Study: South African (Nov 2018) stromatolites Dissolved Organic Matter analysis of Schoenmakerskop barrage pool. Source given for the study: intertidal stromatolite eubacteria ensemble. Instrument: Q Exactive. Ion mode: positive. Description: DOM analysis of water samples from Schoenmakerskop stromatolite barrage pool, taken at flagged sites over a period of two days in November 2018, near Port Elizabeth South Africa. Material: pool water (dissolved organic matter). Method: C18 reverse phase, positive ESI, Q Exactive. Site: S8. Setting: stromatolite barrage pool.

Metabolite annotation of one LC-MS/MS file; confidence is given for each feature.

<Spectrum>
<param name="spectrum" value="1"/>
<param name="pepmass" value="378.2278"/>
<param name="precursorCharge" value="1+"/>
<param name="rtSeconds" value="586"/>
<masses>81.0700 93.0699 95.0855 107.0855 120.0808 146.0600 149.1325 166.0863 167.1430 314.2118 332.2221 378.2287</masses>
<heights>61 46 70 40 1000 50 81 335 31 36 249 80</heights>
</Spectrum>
Likely formula C21H31NO5 ([M+H]+, ion C21H32NO5+). Class: Carboxylic acids and derivatives. (p = 0.97).
Peaks:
  81.0700 = C6H9+
  93.0699 = C7H9+
  95.0855 = C7H11+
  107.0855 = C8H11+
  120.0808 = C8H10N+
  146.0600 = C9H8NO+
  149.1325 = C11H17+
  166.0863 = C9H12NO2+
  332.2221 = C20H30NO3+ (CH2O2 lost)
  378.2287 = C21H32NO5+ precursor

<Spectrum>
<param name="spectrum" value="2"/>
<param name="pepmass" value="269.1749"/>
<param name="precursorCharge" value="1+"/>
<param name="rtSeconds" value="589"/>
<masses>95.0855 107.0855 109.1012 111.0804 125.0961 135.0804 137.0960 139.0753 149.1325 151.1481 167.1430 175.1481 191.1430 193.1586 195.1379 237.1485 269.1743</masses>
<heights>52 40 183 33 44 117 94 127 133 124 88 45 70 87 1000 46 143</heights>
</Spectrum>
Likely formula C15H24O4 ([M+H]+, ion C15H25O4+). (p = 0.91).
Peaks:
  95.0855 = C7H11+
  107.0855 = C8H11+
  109.1012 = C8H13+
  125.0961 = C8H13O+
  135.0804 = C9H11O+
  137.0960 = C9H13O+
  139.0753 = C8H11O2+
  149.1325 = C11H17+
  151.1481 = C11H19+
  167.1430 = C11H19O+
  175.1481 = C13H19+ (C2H6O4 lost)
  191.1430 = C13H19O+ (C2H6O3 lost)
  193.1586 = C13H21O+ (C2H4O3 lost)
  195.1379 = C12H19O2+ (C3H6O2 lost)
  237.1485 = C14H21O3+ (CH4O lost)
  269.1743 = C15H25O4+ precursor

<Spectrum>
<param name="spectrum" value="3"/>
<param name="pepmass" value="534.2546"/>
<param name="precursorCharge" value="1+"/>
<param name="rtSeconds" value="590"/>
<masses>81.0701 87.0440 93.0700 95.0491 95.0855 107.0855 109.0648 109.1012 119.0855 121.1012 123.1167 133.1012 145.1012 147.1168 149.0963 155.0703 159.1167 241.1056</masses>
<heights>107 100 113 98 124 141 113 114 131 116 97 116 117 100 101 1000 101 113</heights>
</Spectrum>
Likely formula C24H36O12 ([M+NH4]+, ion C24H40NO12+). (p = 0.97).
Candidates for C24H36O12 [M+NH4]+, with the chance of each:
  CC1CC(=O)OC(C)CC(=O)OC(C)CC(=O)OC(C)CC(=O)OC(C)CC(=O)OC(C)CC(=O)O1: 0.37
  none of these: 0.63
Peaks:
  81.0701 = C6H9+
  87.0440 = C4H7O2+
  93.0700 = C7H9+
  95.0491 = C6H7O+
  95.0855 = C7H11+
  107.0855 = C8H11+
  109.0648 = C7H9O+
  109.1012 = C8H13+
  119.0855 = C9H11+
  123.1167 = C9H15+
  145.1012 = C11H13+
  147.1168 = C11H15+
  149.0963 = C10H13O+
  155.0703 = C8H11O3+
  159.1167 = C12H15+

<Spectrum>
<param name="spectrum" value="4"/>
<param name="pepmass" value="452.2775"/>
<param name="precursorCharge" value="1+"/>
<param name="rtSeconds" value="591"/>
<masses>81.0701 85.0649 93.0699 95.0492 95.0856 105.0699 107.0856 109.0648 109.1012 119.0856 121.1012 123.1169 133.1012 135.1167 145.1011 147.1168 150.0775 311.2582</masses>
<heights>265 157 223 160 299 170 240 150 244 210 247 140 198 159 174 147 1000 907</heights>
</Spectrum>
LPE 16:1, C21H42NO7P, [M+H]+; lysophosphatidylethanolamine by its class-specific fragments.
Peaks:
  81.0701 = C6H9+
  85.0649 = C5H9O+
  93.0699 = C7H9+
  95.0492 = C6H7O+
  95.0856 = C7H11+
  105.0699 = C8H9+
  107.0856 = C8H11+
  109.0648 = C7H9O+
  109.1012 = C8H13+
  119.0856 = C9H11+
  123.1169 = C9H15+
  135.1167 = C10H15+
  145.1011 = C11H13+
  147.1168 = C11H15+
  311.2582 = C19H35O3+

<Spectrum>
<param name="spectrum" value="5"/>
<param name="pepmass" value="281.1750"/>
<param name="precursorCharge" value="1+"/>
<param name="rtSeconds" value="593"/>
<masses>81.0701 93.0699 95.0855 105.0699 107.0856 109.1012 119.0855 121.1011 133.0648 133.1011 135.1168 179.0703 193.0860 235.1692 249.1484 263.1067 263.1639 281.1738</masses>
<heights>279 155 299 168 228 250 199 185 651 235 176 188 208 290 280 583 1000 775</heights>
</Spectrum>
The ion is C16H25O4+. (p = 1.00).
Candidates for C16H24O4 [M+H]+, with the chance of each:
  CC1CCCC=CC2CC(O)CC2C(O)C=CC(=O)O1: 0.30
  5-Acetoxy-tetradeca-2E,4E,6E-trienoic acid, CCCCCCCC=CC(=CC=CC(=O)O)OC(C)=O: 0.05
  7-Acetoxy-2E,4E,6E-tetradecatrienoic acid, CCCCCCCC(=CC=CC=CC(=O)O)OC(C)=O: 0.05
  CCCCCCC1=CCC2C(C(=O)OC)=COC(O)C12: 0.04
  none of these: 0.56
Peaks:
  81.0701 = C6H9+
  93.0699 = C7H9+
  95.0855 = C7H11+
  105.0699 = C8H9+
  107.0856 = C8H11+
  109.1012 = C8H13+
  119.0855 = C9H11+
  133.0648 = C9H9O+
  135.1168 = C10H15+
  179.0703 = C10H11O3+
  193.0860 = C11H13O3+ (C5H12O lost)
  235.1692 = C15H23O2+ (CH2O2 lost)
  249.1484 = C15H21O3+ (CH4O lost)
  263.1639 = C16H23O3+ (H2O lost)
  281.1738 = C16H25O4+ precursor

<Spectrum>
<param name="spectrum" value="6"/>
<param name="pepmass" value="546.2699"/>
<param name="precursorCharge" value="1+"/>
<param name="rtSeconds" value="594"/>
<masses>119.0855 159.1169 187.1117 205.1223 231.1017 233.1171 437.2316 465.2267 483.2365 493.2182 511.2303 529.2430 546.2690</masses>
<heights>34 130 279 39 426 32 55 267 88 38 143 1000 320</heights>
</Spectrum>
Likely formula C29H36O9 ([M+NH4]+, ion C29H40NO9+). (p = 0.82).
Peaks:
  159.1169 = C12H15+
  187.1117 = C13H15O+
  231.1017 = C14H15O3+
  437.2316 = C27H33O5+
  465.2267 = C28H33O6+ (CH7NO3 lost)
  483.2365 = C28H35O7+ (CH5NO2 lost)
  529.2430 = C29H37O9+ (NH3 lost)
  546.2690 = C29H40NO9+ precursor

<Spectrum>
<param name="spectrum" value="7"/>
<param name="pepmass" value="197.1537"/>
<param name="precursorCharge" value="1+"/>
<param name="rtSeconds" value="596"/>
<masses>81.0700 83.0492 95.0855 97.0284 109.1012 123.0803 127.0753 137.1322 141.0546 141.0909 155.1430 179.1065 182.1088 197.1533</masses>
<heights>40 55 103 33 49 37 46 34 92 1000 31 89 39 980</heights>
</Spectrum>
The ion is C12H21O2+. (p = 1.00).
Peaks:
  81.0700 = C6H9+
  83.0492 = C5H7O+
  95.0855 = C7H11+
  109.1012 = C8H13+ (C4H8O2 lost)
  127.0753 = C7H11O2+ (C5H10 lost)
  141.0909 = C8H13O2+ (C4H8 lost)
  197.1533 = C12H21O2+ precursor

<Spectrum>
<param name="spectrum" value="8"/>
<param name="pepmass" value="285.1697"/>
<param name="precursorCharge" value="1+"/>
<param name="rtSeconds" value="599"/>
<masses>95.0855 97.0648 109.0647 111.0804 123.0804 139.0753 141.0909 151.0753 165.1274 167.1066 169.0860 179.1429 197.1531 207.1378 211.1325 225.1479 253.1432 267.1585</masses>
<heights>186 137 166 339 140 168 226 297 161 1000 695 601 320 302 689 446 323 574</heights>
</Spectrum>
The ion is C15H25O5+. (p = 0.99).
Peaks:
  95.0855 = C7H11+
  97.0648 = C6H9O+
  109.0647 = C7H9O+
  111.0804 = C7H11O+
  123.0804 = C8H11O+
  139.0753 = C8H11O2+
  141.0909 = C8H13O2+
  151.0753 = C9H11O2+
  165.1274 = C11H17O+
  167.1066 = C10H15O2+
  169.0860 = C9H13O3+
  179.1429 = C12H19O+
  197.1531 = C12H21O2+ (C3H4O3 lost)
  207.1378 = C13H19O2+ (C2H6O3 lost)
  211.1325 = C12H19O3+ (C3H6O2 lost)
  225.1479 = C13H21O3+ (C2H4O2 lost)
  253.1432 = C14H21O4+ (CH4O lost)
  267.1585 = C15H23O4+ (H2O lost)

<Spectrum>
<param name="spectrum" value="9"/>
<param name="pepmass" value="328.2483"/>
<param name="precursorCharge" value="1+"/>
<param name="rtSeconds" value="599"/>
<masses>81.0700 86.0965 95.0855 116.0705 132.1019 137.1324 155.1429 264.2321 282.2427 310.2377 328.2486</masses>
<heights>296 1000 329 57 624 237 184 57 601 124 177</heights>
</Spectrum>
Level 3: related to the [M+H]+ ion of 3-hydroxydecanoyl leucine, CCCCCCCC(O)CC(=O)NC(CC(C)C)C(=O)O, with +C2H2 (+26.0157 Da). That gives C18H33NO4 ([M+H]+). Reads as C2H2 more (two carbons and a double bond). The scaffold is a hypothesis.
Peaks:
  81.0700 = C6H9+
  86.0965 = C5H12N+
  95.0855 = C7H11+
  132.1019 = C6H14NO2+
  137.1324 = C10H17+
  264.2321 = C17H30NO+ (CH2O2 + H2O lost)
  282.2427 = C17H32NO2+ (CH2O2 lost)
  310.2377 = C18H32NO3+ (H2O lost)
  328.2486 = C18H34NO4+ precursor

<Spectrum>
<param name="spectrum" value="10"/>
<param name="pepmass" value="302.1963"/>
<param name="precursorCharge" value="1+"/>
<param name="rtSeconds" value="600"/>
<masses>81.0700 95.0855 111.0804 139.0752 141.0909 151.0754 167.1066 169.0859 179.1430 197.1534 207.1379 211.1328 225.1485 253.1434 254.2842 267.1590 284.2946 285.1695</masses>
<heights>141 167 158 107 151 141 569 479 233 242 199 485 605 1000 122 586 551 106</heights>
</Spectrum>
Likely formula C15H24O5 ([M+NH4]+, ion C15H28NO5+). (p = 0.99).
Peaks:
  81.0700 = C6H9+
  95.0855 = C7H11+
  111.0804 = C7H11O+
  139.0752 = C8H11O2+
  141.0909 = C8H13O2+
  151.0754 = C9H11O2+
  167.1066 = C10H15O2+
  169.0859 = C9H13O3+
  179.1430 = C12H19O+
  197.1534 = C12H21O2+
  207.1379 = C13H19O2+ (C2H9NO3 lost)
  211.1328 = C12H19O3+ (C3H9NO2 lost)
  225.1485 = C13H21O3+ (C2H7NO2 lost)
  253.1434 = C14H21O4+ (CH7NO lost)
  267.1590 = C15H23O4+ (H2O + NH3 lost)
  285.1695 = C15H25O5+ (NH3 lost)

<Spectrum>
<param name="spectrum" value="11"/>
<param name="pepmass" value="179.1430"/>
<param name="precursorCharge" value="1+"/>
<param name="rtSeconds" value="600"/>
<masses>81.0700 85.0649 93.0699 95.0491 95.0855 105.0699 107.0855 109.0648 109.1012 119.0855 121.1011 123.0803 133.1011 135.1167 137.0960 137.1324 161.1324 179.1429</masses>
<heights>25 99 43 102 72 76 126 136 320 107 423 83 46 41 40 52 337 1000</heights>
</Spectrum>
The ion is C12H19O+. (p = 1.00).
Peaks:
  81.0700 = C6H9+ (C6H10O lost)
  85.0649 = C5H9O+ (C7H10 lost)
  93.0699 = C7H9+ (C5H10O lost)
  95.0491 = C6H7O+ (C6H12 lost)
  95.0855 = C7H11+ (C5H8O lost)
  105.0699 = C8H9+ (C4H10O lost)
  107.0855 = C8H11+ (C4H8O lost)
  109.0648 = C7H9O+ (C5H10 lost)
  109.1012 = C8H13+ (C4H6O lost)
  119.0855 = C9H11+ (C3H8O lost)
  123.0803 = C8H11O+ (C4H8 lost)
  135.1167 = C10H15+ (C2H4O lost)
  137.0960 = C9H13O+ (C3H6 lost)
  137.1324 = C10H17+ (C2H2O lost)
  161.1324 = C12H17+ (H2O lost)
  179.1429 = C12H19O+ precursor

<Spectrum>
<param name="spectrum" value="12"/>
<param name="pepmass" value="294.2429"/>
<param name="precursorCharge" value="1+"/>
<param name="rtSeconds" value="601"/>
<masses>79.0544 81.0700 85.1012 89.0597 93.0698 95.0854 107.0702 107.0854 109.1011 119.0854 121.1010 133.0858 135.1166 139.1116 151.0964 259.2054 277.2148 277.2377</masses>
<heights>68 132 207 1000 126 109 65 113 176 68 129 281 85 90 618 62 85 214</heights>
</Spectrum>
The ion is C18H32NO2+. (p = 0.91).
Peaks:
  79.0544 = C6H7+
  81.0700 = C6H9+
  85.1012 = C6H13+
  93.0698 = C7H9+
  95.0854 = C7H11+
  107.0854 = C8H11+
  109.1011 = C8H13+
  119.0854 = C9H11+
  135.1166 = C10H15+
  139.1116 = C9H15O+
  259.2054 = C18H27O+ (H2O + NH3 lost)

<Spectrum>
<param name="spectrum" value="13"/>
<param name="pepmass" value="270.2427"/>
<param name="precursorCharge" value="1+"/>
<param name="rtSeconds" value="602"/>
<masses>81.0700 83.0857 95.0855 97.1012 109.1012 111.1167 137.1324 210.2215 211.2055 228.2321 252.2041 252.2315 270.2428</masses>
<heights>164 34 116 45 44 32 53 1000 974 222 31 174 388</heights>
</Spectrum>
Likely formula C16H31NO2 ([M+H]+, ion C16H32NO2+). (p = 0.94).
Candidates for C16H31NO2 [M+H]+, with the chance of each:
  N-(5-oxotetradecyl)acetamide, CCCCCCCCCC(=O)CCCCNC(C)=O: 0.10
  N-(4-oxotetradecyl)acetamide, CCCCCCCCCCC(=O)CCCNC(C)=O: 0.05
  none of these: 0.85
Peaks:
  81.0700 = C6H9+
  95.0855 = C7H11+
  97.1012 = C7H13+
  109.1012 = C8H13+
  137.1324 = C10H17+
  210.2215 = C14H28N+ (C2H4O2 lost)
  211.2055 = C14H27O+ (C2H5NO lost)
  228.2321 = C14H30NO+ (C2H2O lost)
  252.2315 = C16H30NO+ (H2O lost)
  270.2428 = C16H32NO2+ precursor

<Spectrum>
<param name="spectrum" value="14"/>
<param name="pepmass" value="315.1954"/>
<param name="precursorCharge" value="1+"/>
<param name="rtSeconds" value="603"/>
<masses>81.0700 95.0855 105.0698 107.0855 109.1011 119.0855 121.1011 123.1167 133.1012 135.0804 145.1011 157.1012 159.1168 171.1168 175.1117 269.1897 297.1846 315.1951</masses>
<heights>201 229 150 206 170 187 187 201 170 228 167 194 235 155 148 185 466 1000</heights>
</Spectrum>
The ion is C20H27O3+. (p = 1.00).
Peaks:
  81.0700 = C6H9+
  95.0855 = C7H11+
  105.0698 = C8H9+
  107.0855 = C8H11+
  109.1011 = C8H13+
  119.0855 = C9H11+
  123.1167 = C9H15+
  135.0804 = C9H11O+
  145.1011 = C11H13+
  157.1012 = C12H13+
  159.1168 = C12H15+
  171.1168 = C13H15+
  175.1117 = C12H15O+
  269.1897 = C19H25O+ (CH2O2 lost)
  297.1846 = C20H25O2+ (H2O lost)
  315.1951 = C20H27O3+ precursor

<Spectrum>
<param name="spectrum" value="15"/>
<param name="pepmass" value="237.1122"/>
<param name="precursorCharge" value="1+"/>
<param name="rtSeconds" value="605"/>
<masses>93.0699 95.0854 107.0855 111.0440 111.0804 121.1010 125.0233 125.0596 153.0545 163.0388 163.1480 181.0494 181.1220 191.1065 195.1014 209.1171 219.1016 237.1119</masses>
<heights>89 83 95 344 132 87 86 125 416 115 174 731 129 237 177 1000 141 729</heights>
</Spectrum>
The ion is C13H17O4+. (p = 0.99).
Peaks:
  93.0699 = C7H9+
  95.0854 = C7H11+
  107.0855 = C8H11+
  111.0440 = C6H7O2+
  111.0804 = C7H11O+
  125.0233 = C6H5O3+
  125.0596 = C7H9O2+
  153.0545 = C8H9O3+ (C5H8O lost)
  163.0388 = C9H7O3+ (C4H10O lost)
  181.0494 = C9H9O4+ (C4H8 lost)
  181.1220 = C11H17O2+ (C2O2 lost)
  191.1065 = C12H15O2+ (CH2O2 lost)
  195.1014 = C11H15O3+ (C2H2O lost)
  209.1171 = C12H17O3+ (CO lost)
  219.1016 = C13H15O3+ (H2O lost)
  237.1119 = C13H17O4+ precursor

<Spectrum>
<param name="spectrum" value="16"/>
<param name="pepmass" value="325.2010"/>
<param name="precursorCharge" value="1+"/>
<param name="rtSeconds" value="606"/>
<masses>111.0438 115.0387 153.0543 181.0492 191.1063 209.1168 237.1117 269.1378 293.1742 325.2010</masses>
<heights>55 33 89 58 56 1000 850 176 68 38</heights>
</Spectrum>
Tentative composition C18H29O5+. (p = 0.84).
Peaks:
  111.0438 = C6H7O2+
  153.0543 = C8H9O3+
  181.0492 = C9H9O4+
  191.1063 = C12H15O2+
  209.1168 = C12H17O3+
  237.1117 = C13H17O4+ (C5H12O lost)
  269.1378 = C14H21O5+ (C4H8 lost)
  293.1742 = C17H25O4+ (CH4O lost)
  325.2010 = C18H29O5+ precursor

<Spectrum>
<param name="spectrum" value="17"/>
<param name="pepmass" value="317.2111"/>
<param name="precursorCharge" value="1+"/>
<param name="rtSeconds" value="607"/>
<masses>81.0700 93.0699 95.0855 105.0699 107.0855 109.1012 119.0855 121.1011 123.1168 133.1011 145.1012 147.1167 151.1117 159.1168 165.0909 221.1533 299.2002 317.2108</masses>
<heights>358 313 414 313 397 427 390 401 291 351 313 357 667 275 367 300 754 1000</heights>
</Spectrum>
The ion is C20H29O3+. (p = 1.00).
Candidates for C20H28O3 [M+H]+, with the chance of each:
  CC1=CCCC2(C)OC2CCC(C)=CC2OC(=O)C(C)=C2CC1: 0.19
  none of these: 0.81
Peaks:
  81.0700 = C6H9+
  93.0699 = C7H9+
  95.0855 = C7H11+
  105.0699 = C8H9+
  107.0855 = C8H11+
  109.1012 = C8H13+
  119.0855 = C9H11+
  123.1168 = C9H15+
  145.1012 = C11H13+
  147.1167 = C11H15+
  151.1117 = C10H15O+
  159.1168 = C12H15+
  165.0909 = C10H13O2+
  221.1533 = C14H21O2+ (C6H8O lost)
  299.2002 = C20H27O2+ (H2O lost)
  317.2108 = C20H29O3+ precursor

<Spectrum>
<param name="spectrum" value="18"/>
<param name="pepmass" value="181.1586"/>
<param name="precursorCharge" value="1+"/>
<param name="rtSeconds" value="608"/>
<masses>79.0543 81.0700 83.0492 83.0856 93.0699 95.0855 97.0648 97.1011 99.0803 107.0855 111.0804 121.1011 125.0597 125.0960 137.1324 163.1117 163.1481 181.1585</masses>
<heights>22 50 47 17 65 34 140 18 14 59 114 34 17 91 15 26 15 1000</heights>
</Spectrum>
The ion is C12H21O+. (p = 1.00).
Peaks:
  79.0543 = C6H7+
  81.0700 = C6H9+
  83.0492 = C5H7O+ (C7H14 lost)
  83.0856 = C6H11+ (C6H10O lost)
  93.0699 = C7H9+ (C5H12O lost)
  95.0855 = C7H11+ (C5H10O lost)
  97.0648 = C6H9O+ (C6H12 lost)
  97.1011 = C7H13+ (C5H8O lost)
  99.0803 = C6H11O+ (C6H10 lost)
  107.0855 = C8H11+ (C4H10O lost)
  111.0804 = C7H11O+ (C5H10 lost)
  125.0960 = C8H13O+ (C4H8 lost)
  137.1324 = C10H17+ (C2H4O lost)
  163.1481 = C12H19+ (H2O lost)
  181.1585 = C12H21O+ precursor

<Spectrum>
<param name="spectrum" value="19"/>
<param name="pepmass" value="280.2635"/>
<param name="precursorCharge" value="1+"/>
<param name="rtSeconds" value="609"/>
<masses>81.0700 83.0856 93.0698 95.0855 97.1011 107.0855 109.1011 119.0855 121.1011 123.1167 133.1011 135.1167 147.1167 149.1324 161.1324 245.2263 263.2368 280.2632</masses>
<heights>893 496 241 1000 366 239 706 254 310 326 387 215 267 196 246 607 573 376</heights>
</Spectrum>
The ion is C18H34NO+. Class: Fatty Acyls. (p = 0.99).
Peaks:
  81.0700 = C6H9+
  83.0856 = C6H11+
  93.0698 = C7H9+
  95.0855 = C7H11+
  97.1011 = C7H13+
  107.0855 = C8H11+
  109.1011 = C8H13+
  119.0855 = C9H11+
  123.1167 = C9H15+
  135.1167 = C10H15+
  147.1167 = C11H15+
  149.1324 = C11H17+
  245.2263 = C18H29+ (H2O + NH3 lost)
  263.2368 = C18H31O+ (NH3 lost)
  280.2632 = C18H34NO+ precursor

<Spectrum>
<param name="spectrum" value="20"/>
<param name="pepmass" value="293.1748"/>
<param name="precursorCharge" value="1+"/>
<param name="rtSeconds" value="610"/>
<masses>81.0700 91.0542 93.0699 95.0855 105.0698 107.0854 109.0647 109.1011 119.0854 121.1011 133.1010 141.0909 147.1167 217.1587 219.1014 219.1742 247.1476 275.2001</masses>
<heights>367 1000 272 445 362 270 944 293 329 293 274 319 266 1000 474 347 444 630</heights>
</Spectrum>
The ion is C17H25O4+. (p = 1.00).
Peaks:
  81.0700 = C6H9+
  91.0542 = C7H7+
  93.0699 = C7H9+
  95.0855 = C7H11+
  105.0698 = C8H9+
  107.0854 = C8H11+
  109.0647 = C7H9O+
  109.1011 = C8H13+
  119.0854 = C9H11+
  141.0909 = C8H13O2+
  147.1167 = C11H15+
  217.1587 = C15H21O+ (C2H4O3 lost)
  219.1014 = C13H15O3+ (C4H10O lost)
  219.1742 = C15H23O+ (C2H2O3 lost)

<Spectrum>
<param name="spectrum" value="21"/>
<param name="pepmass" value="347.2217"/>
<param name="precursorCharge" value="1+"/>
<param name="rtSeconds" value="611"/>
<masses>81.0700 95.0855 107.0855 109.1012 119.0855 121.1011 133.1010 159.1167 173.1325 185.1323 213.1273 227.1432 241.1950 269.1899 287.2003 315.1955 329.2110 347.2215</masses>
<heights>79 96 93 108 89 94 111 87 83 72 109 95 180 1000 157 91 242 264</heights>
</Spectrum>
The ion is C21H31O4+. Class: Prenol lipids. (p = 1.00).
Peaks:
  81.0700 = C6H9+
  95.0855 = C7H11+
  107.0855 = C8H11+
  109.1012 = C8H13+
  119.0855 = C9H11+
  159.1167 = C12H15+
  173.1325 = C13H17+
  185.1323 = C14H17+
  213.1273 = C15H17O+
  227.1432 = C16H19O+
  241.1950 = C18H25+
  269.1899 = C19H25O+ (C2H6O3 lost)
  287.2003 = C19H27O2+ (C2H4O2 lost)
  315.1955 = C20H27O3+ (CH4O lost)
  329.2110 = C21H29O3+ (H2O lost)
  347.2215 = C21H31O4+ precursor

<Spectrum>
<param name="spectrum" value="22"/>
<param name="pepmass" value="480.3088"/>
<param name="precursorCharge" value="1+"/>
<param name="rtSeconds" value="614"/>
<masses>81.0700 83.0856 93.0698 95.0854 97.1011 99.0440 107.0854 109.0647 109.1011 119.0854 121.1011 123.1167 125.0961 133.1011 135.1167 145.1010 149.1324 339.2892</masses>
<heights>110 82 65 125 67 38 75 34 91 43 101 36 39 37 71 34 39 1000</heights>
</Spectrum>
LPE 18:1, C23H46NO7P, [M+H]+; lysophosphatidylethanolamine by its class-specific fragments.
Peaks:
  81.0700 = C6H9+
  83.0856 = C6H11+
  93.0698 = C7H9+
  95.0854 = C7H11+
  97.1011 = C7H13+
  107.0854 = C8H11+
  109.1011 = C8H13+
  119.0854 = C9H11+
  135.1167 = C10H15+
  339.2892 = C21H39O3+

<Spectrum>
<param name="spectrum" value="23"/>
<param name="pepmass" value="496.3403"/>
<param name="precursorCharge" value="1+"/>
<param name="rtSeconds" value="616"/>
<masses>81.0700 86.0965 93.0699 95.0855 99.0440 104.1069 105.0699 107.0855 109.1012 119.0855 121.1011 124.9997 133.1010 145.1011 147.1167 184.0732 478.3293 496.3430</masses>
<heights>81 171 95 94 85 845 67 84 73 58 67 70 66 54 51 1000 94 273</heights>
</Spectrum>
Fragments are those of a lysophosphatidylcholine. Mass fits LPC 16:0, C24H50NO7P, as [M+H]+.
Peaks:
  81.0700 = C6H9+
  86.0965 = C5H12N+
  93.0699 = C7H9+
  95.0855 = C7H11+
  99.0440 = C5H7O2+
  104.1069 = C5H14NO+
  105.0699 = C8H9+
  107.0855 = C8H11+
  109.1012 = C8H13+
  119.0855 = C9H11+
  124.9997 = C2H6O4P+
  145.1011 = C11H13+
  147.1167 = C11H15+
  184.0732 = C5H15NO4P+
  478.3293 = C24H49NO6P+ (H2O lost)
  496.3430 = C24H51NO7P+ precursor

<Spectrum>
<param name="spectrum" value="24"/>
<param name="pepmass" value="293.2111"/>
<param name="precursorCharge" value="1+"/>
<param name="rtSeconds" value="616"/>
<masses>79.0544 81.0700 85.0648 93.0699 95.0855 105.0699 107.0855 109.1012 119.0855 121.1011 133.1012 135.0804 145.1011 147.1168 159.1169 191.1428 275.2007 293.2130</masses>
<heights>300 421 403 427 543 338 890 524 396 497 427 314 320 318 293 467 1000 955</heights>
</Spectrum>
Not annotated.

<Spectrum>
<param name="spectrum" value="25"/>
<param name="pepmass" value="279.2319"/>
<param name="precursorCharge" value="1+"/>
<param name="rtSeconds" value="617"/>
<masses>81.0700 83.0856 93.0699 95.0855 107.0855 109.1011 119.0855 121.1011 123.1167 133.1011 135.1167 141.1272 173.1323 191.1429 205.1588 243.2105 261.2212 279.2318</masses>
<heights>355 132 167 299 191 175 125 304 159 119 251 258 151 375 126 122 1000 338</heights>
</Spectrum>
The ion is C18H31O2+. (p = 1.00).
Peaks:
  81.0700 = C6H9+
  83.0856 = C6H11+
  93.0699 = C7H9+
  95.0855 = C7H11+
  107.0855 = C8H11+
  109.1011 = C8H13+
  119.0855 = C9H11+
  123.1167 = C9H15+
  135.1167 = C10H15+
  141.1272 = C9H17O+
  191.1429 = C13H19O+ (C5H12O lost)
  205.1588 = C14H21O+ (C4H10O lost)
  243.2105 = C18H27+ (2 H2O lost)
  261.2212 = C18H29O+ (H2O lost)
  279.2318 = C18H31O2+ precursor

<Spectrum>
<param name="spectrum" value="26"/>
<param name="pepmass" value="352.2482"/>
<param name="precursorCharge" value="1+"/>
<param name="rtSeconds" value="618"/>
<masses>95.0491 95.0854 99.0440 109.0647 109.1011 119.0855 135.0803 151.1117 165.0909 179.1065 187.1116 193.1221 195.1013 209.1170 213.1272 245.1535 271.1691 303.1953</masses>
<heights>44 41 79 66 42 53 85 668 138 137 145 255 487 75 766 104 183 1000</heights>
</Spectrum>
Likely formula C20H30O4 ([M+NH4]+, ion C20H34NO4+). (p = 0.95).
Peaks:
  95.0491 = C6H7O+
  95.0854 = C7H11+
  99.0440 = C5H7O2+
  109.0647 = C7H9O+
  109.1011 = C8H13+
  119.0855 = C9H11+
  135.0803 = C9H11O+
  151.1117 = C10H15O+
  165.0909 = C10H13O2+
  179.1065 = C11H15O2+
  187.1116 = C13H15O+
  193.1221 = C12H17O2+
  195.1013 = C11H15O3+
  209.1170 = C12H17O3+
  271.1691 = C18H23O2+ (C2H11NO2 lost)
  303.1953 = C19H27O3+ (CH7NO lost)

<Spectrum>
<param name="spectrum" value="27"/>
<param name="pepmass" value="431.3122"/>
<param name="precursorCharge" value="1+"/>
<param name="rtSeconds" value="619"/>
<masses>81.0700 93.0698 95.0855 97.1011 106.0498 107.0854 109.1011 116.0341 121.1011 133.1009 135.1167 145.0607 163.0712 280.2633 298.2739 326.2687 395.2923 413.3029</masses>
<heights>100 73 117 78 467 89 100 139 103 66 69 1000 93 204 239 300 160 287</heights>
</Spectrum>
Likely formula C22H42N2O6 ([M+H]+, ion C22H43N2O6+). Class: Carboxylic acids and derivatives. (p = 0.96).
Candidates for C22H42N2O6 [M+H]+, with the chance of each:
  N-3-hydroxy-13-methyl-hexadecanoyl glycyl-serine, CC(C)CCCCCCCCCCCC(O)CC(=O)NCC(=O)NC(CO)C(=O)O: 0.30
  CCCCCCCCCCCCCCC(O)CC(=O)NCC(=O)NC(CO)C(=O)O (in silico): 0.03
  CCCC(C)CCCCCCCCCC(O)CC(=O)NCC(=O)NC(CO)C(=O)O: 0.03
  none of these: 0.64
Peaks:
  81.0700 = C6H9+
  93.0698 = C7H9+
  95.0855 = C7H11+
  97.1011 = C7H13+
  106.0498 = C3H8NO3+
  107.0854 = C8H11+
  109.1011 = C8H13+
  116.0341 = C4H6NO3+
  135.1167 = C10H15+
  145.0607 = C5H9N2O3+
  163.0712 = C5H11N2O4+
  280.2633 = C18H34NO+
  298.2739 = C18H36NO2+
  326.2687 = C19H36NO3+

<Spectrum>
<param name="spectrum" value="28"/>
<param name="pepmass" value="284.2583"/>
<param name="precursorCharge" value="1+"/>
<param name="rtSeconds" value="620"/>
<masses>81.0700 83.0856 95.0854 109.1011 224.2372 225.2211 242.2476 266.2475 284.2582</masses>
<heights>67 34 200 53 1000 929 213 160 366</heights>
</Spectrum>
Likely formula C17H33NO2 ([M+H]+, ion C17H34NO2+). (p = 0.95).
Candidates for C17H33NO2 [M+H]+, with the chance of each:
  CCCCCCCCCCCC(=O)CCCNC(C)=O (in silico): 0.16
  none of these: 0.84
Peaks:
  81.0700 = C6H9+
  95.0854 = C7H11+
  109.1011 = C8H13+
  224.2372 = C15H30N+ (C2H4O2 lost)
  225.2211 = C15H29O+ (C2H5NO lost)
  242.2476 = C15H32NO+ (C2H2O lost)
  266.2475 = C17H32NO+ (H2O lost)
  284.2582 = C17H34NO2+ precursor

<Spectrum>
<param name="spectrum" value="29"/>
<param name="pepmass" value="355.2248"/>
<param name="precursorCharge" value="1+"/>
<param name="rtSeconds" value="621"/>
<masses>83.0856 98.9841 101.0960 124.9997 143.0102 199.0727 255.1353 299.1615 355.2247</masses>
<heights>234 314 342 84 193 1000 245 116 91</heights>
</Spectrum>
Likely formula C16H35O6P ([M+H]+, ion C16H36O6P+). Class: Organic phosphoric acids and derivatives. (p = 0.99).
Candidates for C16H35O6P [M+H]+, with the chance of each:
  CCCCOCCOP(=O)(OCCCC)OCCOCCCC (in silico): 0.22
  none of these: 0.78
Peaks:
  83.0856 = C6H11+
  98.9841 = H4O4P+
  101.0960 = C6H13O+
  124.9997 = C2H6O4P+
  143.0102 = C2H8O5P+
  199.0727 = C6H16O5P+
  255.1353 = C10H24O5P+
  299.1615 = C12H28O6P+ (C4H8 lost)
  355.2247 = C16H36O6P+ precursor
